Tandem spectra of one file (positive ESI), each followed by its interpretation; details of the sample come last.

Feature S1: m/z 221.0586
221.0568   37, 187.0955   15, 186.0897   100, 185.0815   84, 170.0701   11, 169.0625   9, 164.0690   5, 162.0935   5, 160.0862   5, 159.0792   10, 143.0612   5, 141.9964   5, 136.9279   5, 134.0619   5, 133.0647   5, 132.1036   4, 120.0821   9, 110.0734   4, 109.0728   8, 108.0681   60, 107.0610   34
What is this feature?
Ion formula C10H10ClN4+; adduct and structure open. (p = 1.00). Elutes at 0.6 min.
Assigned peaks: 221.0568 C10H10ClN4+ (precursor) | 185.0815 C10H9N4+ (loss of HCl) | 170.0701 C10H8N3+ (loss of H2ClN) | 160.0862 C9H10N3+ (loss of CClN) | 143.0612 C9H7N2+ (loss of CH3ClN2) | 107.0610 C6H7N2+

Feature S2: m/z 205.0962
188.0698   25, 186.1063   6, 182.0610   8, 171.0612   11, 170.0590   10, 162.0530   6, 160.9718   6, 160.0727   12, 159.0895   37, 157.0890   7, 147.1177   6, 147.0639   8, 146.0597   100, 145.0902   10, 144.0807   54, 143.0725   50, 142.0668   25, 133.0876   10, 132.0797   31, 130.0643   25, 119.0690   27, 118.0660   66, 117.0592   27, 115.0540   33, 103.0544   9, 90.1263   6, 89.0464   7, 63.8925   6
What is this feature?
C11H12N2O2, [M+H]+: Tryptophan or an isomer (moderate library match). C(N)(Cc1c[nH]c2ccccc12)C(=O)O. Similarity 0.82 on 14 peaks. Elutes at 1.0 min.
Assigned peaks: 188.0698 C11H10NO2+ (loss of NH3) | 170.0590 C11H8NO+ (loss of H2O + NH3) | 146.0597 C9H8NO+ (loss of C2H5NO) | 144.0807 C10H10N+ (loss of CH3NO2) | 132.0797 C9H10N+ (loss of C2H3NO2) | 130.0643 C9H8N+ (loss of C2H5NO2) | 118.0660 C8H8N+ (loss of C3H5NO2) | 115.0540 C9H7+ (loss of C2H6N2O2)

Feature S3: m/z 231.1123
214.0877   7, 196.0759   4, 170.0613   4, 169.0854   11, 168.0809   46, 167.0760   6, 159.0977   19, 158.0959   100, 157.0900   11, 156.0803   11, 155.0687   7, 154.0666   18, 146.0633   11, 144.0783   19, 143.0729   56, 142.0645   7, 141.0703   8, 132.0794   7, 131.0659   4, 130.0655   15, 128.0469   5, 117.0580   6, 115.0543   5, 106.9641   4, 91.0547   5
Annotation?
Level 3: C13H14N2O2 | [M+H]+ | Tetrahydroharman-3-carboxylic acid or isomer | CC1NC(C(=O)O)Cc2c1[nH]c1ccccc21. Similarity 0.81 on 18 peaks. Elutes at 2.8 min.
Assigned peaks: 214.0877 C13H12NO2+ (loss of NH3) | 196.0759 C13H10NO+ (loss of H2O + NH3) | 168.0809 C12H10N+ (loss of CH5NO2) | 158.0959 C11H12N+ (loss of C2H3NO2) | 156.0803 C11H10N+ (loss of C2H5NO2) | 142.0645 C10H8N+ (loss of C3H7NO2) | 130.0655 C9H8N+

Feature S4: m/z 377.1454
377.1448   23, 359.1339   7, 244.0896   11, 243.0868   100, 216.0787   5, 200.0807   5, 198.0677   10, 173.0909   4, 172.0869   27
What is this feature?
[M+H]+ of C17H20N4O6. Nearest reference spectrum Riboflavin, Cc1cc2nc3c(=O)[nH]c(=O)nc-3n(CC(O)C(O)C(O)CO)c2cc1C; the fit is partial, so an isomer is as likely. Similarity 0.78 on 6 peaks. Elutes at 3.2 min.
Assigned peaks: 377.1448 C17H21N4O6+ (precursor) | 359.1339 C17H19N4O5+ (loss of H2O) | 200.0807 C11H10N3O+ | 172.0869 C10H10N3+

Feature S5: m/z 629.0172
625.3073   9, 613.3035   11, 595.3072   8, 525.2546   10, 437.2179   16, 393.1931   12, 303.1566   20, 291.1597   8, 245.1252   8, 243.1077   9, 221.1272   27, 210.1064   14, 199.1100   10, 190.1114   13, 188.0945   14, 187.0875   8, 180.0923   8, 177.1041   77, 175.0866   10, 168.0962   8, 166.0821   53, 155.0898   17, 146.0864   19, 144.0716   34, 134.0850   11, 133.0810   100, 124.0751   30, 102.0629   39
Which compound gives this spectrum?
Unknown. Elutes at 5.8 min.

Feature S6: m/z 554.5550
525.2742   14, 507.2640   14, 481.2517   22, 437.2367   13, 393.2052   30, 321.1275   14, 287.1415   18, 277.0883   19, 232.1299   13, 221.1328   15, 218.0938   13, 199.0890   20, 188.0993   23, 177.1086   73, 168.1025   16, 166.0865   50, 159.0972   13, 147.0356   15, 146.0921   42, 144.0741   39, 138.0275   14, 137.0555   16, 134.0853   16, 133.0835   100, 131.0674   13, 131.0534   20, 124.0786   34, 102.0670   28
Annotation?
No annotation. Elutes at 6.0 min.

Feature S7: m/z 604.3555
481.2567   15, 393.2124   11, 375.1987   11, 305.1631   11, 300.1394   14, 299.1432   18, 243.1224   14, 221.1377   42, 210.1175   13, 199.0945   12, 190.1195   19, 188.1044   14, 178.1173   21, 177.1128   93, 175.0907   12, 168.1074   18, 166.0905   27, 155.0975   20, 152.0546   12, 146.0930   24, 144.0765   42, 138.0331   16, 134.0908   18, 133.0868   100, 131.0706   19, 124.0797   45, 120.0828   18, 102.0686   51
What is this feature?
Unknown. Elutes at 6.1 min.

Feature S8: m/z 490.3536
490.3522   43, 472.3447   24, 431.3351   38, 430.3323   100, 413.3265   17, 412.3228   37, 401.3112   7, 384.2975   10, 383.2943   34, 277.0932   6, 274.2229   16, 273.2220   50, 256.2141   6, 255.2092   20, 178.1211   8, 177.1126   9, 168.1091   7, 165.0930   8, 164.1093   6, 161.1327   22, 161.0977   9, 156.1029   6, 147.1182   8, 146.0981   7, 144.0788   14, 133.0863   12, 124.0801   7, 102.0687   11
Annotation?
Likely formula C29H47NO5 ([M+H]+, ion C29H48NO5+). (p = 0.91). Elutes at 6.1 min.
Assigned peaks: 490.3522 C29H48NO5+ (precursor) | 472.3447 C29H46NO4+ (loss of H2O) | 430.3323 C27H44NO3+ (loss of C2H4O2) | 412.3228 C27H42NO2+ (loss of C2H6O3) | 383.2943 C26H39O2+ | 273.2220 C19H29O+ | 255.2092 C19H27+ | 178.1211 C11H16NO+ | 161.1327 C12H17+ | 156.1029 C8H14NO2+
Candidates for C29H47NO5 [M+H]+, with the chance of each: 15% CC(=O)OC1CC(CO)CNC12OC1CC3C4CCC5CC(O)CCC5(C)C4CCC3(C)C1C2C (in silico) | 3% CC(=O)OC1CCC2(C)C(CCC3C2CCC2(C)C3CC3OC4(NCC(CO)CC4O)C(C)C32)C1 (in silico) | 82% not listed

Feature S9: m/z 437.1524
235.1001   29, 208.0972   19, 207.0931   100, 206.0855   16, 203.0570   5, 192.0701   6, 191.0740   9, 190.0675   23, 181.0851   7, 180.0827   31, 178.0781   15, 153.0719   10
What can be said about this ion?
[M+H]+ of C22H21ClN6O2: Losartan carboxylic acid, CCCCc1nc(Cl)c(C(=O)O)n1Cc1ccc(-c2ccccc2-c2nn[nH]n2)cc1. Class: Benzene and substituted derivatives. (p = 0.97). Elutes at 7.1 min.
Assigned peaks: 235.1001 C13H16ClN2+
Candidates for C22H21ClN6O2 [M+H]+, with the chance of each: 97% Losartan carboxylic acid, CCCCc1nc(Cl)c(C(=O)O)n1Cc1ccc(-c2ccccc2-c2nn[nH]n2)cc1 | 3% not listed

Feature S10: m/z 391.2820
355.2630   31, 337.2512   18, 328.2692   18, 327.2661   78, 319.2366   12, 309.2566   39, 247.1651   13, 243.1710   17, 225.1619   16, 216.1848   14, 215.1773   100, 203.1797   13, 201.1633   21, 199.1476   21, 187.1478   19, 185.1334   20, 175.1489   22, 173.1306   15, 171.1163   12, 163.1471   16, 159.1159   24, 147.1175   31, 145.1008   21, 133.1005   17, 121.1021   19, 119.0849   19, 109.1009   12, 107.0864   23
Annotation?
12-Ketolithocholic acid, C24H38O4, [M+H]+, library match (level 2). SMILES CC(CCC(=O)O)C1CCC2C3CCC4CC(O)CCC4(C)C3CC(=O)C12C. Elutes at 7.4 min.
Assigned peaks: 355.2630 C24H35O2+ (loss of 2 H2O) | 337.2512 C24H33O+ (loss of 3 H2O) | 327.2661 C23H35O+ (loss of CH2O2 + H2O) | 309.2566 C23H33+ (loss of CH6O4) | 201.1633 C15H21+ | 199.1476 C15H19+ | 187.1478 C14H19+ | 185.1334 C14H17+ | 175.1489 C13H19+ | 171.1163 C13H15+ | 163.1471 C12H19+ | 159.1159 C12H15+ | 147.1175 C11H15+ | 145.1008 C11H13+ | 133.1005 C10H13+ | 121.1021 C9H13+ | 119.0849 C9H11+ | 109.1009 C8H13+ | 107.0864 C8H11+

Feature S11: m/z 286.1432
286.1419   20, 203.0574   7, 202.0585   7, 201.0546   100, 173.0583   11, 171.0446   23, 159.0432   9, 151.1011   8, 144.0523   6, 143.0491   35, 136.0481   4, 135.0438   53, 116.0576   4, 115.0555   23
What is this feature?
Tentative: Piperine (C17H19NO3, [M+H]+), C(=CC=Cc1ccc2c(c1)OCO2)C(=O)N1CCCCC1, or a close isomer. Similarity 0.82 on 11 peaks. Elutes at 7.6 min.
Assigned peaks: 286.1419 C17H20NO3+ (precursor) | 201.0546 C12H9O3+ (loss of C5H11N) | 173.0583 C11H9O2+ | 171.0446 C11H7O2+ | 159.0432 C10H7O2+ | 143.0491 C10H7O+ | 135.0438 C8H7O2+ | 115.0555 C9H7+

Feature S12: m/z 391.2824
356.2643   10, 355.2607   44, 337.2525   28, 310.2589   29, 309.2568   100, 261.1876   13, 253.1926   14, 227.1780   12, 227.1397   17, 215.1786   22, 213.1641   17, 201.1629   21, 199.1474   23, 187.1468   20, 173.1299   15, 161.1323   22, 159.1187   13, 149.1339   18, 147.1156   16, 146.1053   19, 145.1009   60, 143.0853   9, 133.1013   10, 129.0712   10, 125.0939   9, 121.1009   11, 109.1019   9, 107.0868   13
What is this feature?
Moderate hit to 12-Ketolithocholic acid, CC(CCC(=O)O)C1CCC2C3CCC4CC(O)CCC4(C)C3CC(=O)C12C; C24H38O4 as [M+H]+. The formula is firmer than the structure. Elutes at 7.8 min.
Assigned peaks: 355.2607 C24H35O2+ (loss of 2 H2O) | 337.2525 C24H33O+ (loss of 3 H2O) | 309.2568 C23H33+ (loss of CH6O4) | 227.1780 C17H23+ | 215.1786 C16H23+ | 213.1641 C16H21+ | 201.1629 C15H21+ | 199.1474 C15H19+ | 187.1468 C14H19+ | 161.1323 C12H17+ | 147.1156 C11H15+ | 145.1009 C11H13+ | 133.1013 C10H13+ | 121.1009 C9H13+ | 109.1019 C8H13+ | 107.0868 C8H11+

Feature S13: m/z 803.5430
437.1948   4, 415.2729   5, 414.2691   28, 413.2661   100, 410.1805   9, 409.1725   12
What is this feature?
Ion formula C48H76NaO8+; adduct and structure open. Class: Steroids and steroid derivatives. (p = 0.98). Elutes at 7.9 min.

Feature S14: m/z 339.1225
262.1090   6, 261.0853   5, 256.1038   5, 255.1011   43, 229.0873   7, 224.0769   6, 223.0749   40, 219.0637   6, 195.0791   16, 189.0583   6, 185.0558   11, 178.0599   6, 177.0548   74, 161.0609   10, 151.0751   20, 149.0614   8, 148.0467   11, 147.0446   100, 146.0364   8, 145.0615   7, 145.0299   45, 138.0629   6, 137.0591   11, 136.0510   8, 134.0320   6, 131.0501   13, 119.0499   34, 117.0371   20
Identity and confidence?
[M+H]+ of C20H18O5: Demethoxycurcumin, COc1cc(C=CC(=O)CC(=O)C=Cc2ccc(O)cc2)ccc1O. (p = 0.93). Elutes at 7.9 min.
Assigned peaks: 255.1011 C16H15O3+ (loss of C4H4O2) | 229.0873 C14H13O3+ | 223.0749 C15H11O2+ | 219.0637 C12H11O4+ | 195.0791 C14H11O+ | 177.0548 C10H9O3+ feruloyl acylium | 161.0609 C10H9O2+ | 151.0751 C9H11O2+ | 147.0446 C9H7O2+ coumaroyl acylium | 137.0591 C8H9O2+ | 131.0501 C9H7O+ | 119.0499 C8H7O+
Candidates for C20H18O5 [M+H]+, with the chance of each: 93% Demethoxycurcumin, COc1cc(C=CC(=O)CC(=O)C=Cc2ccc(O)cc2)ccc1O | 7% not listed

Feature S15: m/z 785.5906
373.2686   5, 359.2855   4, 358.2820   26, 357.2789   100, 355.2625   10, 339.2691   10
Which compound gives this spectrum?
Ion formula C48H81O8+; adduct and structure open. (p = 1.00). Elutes at 8.4 min.
Assigned peaks: 357.2789 C24H37O2+ | 355.2625 C24H35O2+ | 339.2691 C24H35O+
Candidates for C24H40O4 [2M+H]+, with the chance of each: 30% Deoxycholic acid, CC(CCC(=O)O)C1CCC2C3CCC4CC(O)CCC4(C)C3CC(O)C12C | 13% ChenoDeoxyCholic acid, CC(CCC(=O)O)C1CCC2C3C(O)CC4CC(O)CCC4(C)C3CCC12C | 5% Hyodeoxycholic acid, CC(CCC(=O)O)C1CCC2C3CC(O)C4CC(O)CCC4(C)C3CCC12C | 4% CC(CCC(=O)O)C1CCC2C3CCC4CC(O)CCC4(C)C3C(O)CC12C | 3% 1beta,3alpha-Dihydroxy-5beta-cholan-24-oic Acid, CC(CCC(=O)O)C1CCC2C3CCC4CC(O)CC(O)C4(C)C3CCC12C | 45% not listed

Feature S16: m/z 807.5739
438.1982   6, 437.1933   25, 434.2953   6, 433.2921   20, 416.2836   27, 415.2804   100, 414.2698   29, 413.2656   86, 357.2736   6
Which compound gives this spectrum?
Ion formula C48H80NaO8+; adduct and structure open. (p = 1.00). Elutes at 8.5 min.
Assigned peaks: 357.2736 C22H38NaO2+

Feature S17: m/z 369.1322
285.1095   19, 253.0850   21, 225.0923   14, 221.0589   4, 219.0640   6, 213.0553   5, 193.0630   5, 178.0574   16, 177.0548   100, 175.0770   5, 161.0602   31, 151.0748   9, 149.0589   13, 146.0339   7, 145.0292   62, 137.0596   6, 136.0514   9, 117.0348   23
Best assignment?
Putatively curcumin (C21H20O6, [M+H]+): COc1cc(C=CC(=O)CC(=O)C=Cc2ccc(O)c(OC)c2)ccc1O Alternative with the same formula: COc1cc(C=CC(=O)C=C(O)C=Cc2ccc(O)c(OC)c2)ccc1O. Elutes at 8.5 min.
Assigned peaks: 285.1095 C17H17O4+ (loss of C4H4O2) | 253.0850 C16H13O3+ | 225.0923 C15H13O2+ | 221.0589 C15H9O2+ | 219.0640 C12H11O4+ | 193.0630 C14H9O+ | 177.0548 C10H9O3+ | 161.0602 C10H9O2+ | 151.0748 C9H11O2+ | 149.0589 C9H9O2+ | 145.0292 C9H5O2+ | 137.0596 C8H9O2+

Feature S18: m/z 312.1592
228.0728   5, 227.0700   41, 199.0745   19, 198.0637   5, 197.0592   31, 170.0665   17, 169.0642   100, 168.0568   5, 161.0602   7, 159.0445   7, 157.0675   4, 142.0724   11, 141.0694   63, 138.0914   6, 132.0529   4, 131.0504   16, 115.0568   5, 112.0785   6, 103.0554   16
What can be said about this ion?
Ion formula C19H22NO3+; adduct and structure open. (p = 1.00). Elutes at 8.5 min.
Assigned peaks: 227.0700 C14H11O3+ (loss of C5H11N) | 199.0745 C13H11O2+ | 197.0592 C13H9O2+ | 169.0642 C12H9O+ | 161.0602 C10H9O2+ | 159.0445 C10H7O2+ | 141.0694 C11H9+ | 138.0914 C8H12NO+ | 131.0504 C9H7O+ | 103.0554 C8H7+

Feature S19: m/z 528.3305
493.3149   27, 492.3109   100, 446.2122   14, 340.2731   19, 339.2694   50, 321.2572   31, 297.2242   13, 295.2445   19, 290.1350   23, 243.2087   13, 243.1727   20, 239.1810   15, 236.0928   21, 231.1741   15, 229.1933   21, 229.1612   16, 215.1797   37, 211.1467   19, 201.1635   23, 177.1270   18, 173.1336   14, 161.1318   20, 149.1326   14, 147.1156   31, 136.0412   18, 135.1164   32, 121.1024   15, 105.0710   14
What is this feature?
Likely formula C31H45NO6 ([M+H]+, ion C31H46NO6+). (p = 0.94). Elutes at 8.8 min.
Assigned peaks: 492.3109 C31H42NO4+ (loss of 2 H2O) | 339.2694 C24H35O+ | 321.2572 C24H33+ | 243.2087 C18H27+ | 243.1727 C17H23O+ | 239.1810 C18H23+ | 236.0928 C12H14NO4+ | 231.1741 C16H23O+ | 229.1933 C17H25+ | 215.1797 C16H23+ | 211.1467 C16H19+ | 201.1635 C15H21+ | 177.1270 C12H17O+ | 173.1336 C13H17+ | 161.1318 C12H17+ | 149.1326 C11H17+ | 147.1156 C11H15+ | 135.1164 C10H15+ | 121.1024 C9H13+ | 105.0710 C8H9+
Candidates for C31H45NO6 [M+H]+, with the chance of each: 18% CC(CCC(=O)Nc1ccc(O)c(C(=O)O)c1)C1CCC2C3CCC4CC(O)CCC4(C)C3CC(O)C12C (in silico) | 6% CC(CCC(=O)Nc1ccc(O)c(C(=O)O)c1)C1CCC2C3C(O)CC4CC(O)CCC4(C)C3CCC12C | 76% not listed

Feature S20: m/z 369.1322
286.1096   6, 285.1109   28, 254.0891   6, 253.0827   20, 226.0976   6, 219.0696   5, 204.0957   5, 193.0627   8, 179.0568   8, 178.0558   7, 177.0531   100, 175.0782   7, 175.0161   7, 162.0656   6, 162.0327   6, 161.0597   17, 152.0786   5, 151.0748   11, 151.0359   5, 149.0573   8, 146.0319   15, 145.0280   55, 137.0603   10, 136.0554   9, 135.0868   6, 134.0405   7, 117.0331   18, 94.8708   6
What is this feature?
[M+H]+ of C21H20O6: curcumin, COc1cc(C=CC(=O)CC(=O)C=Cc2ccc(O)c(OC)c2)ccc1O, or an isomer much like it. Class: Diarylheptanoids. (p = 0.96). Elutes at 9.0 min.
Assigned peaks: 285.1109 C17H17O4+ (loss of C4H4O2) | 177.0531 C10H9O3+ | 161.0597 C10H9O2+ | 151.0748 C9H11O2+ | 145.0280 C9H5O2+ | 137.0603 C8H9O2+ | 117.0331 C8H5O+
Candidates for C21H20O6 [M+H]+, with the chance of each: 42% curcumin, COc1cc(C=CC(=O)CC(=O)C=Cc2ccc(O)c(OC)c2)ccc1O | 58% not listed

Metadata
Source: Homo sapiens
MS platform: maXis
Study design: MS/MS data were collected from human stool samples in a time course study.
Method: maXis instrument, MS/MS
Material: stool
Dataset: Human Stool Study from Human Stool
MassIVE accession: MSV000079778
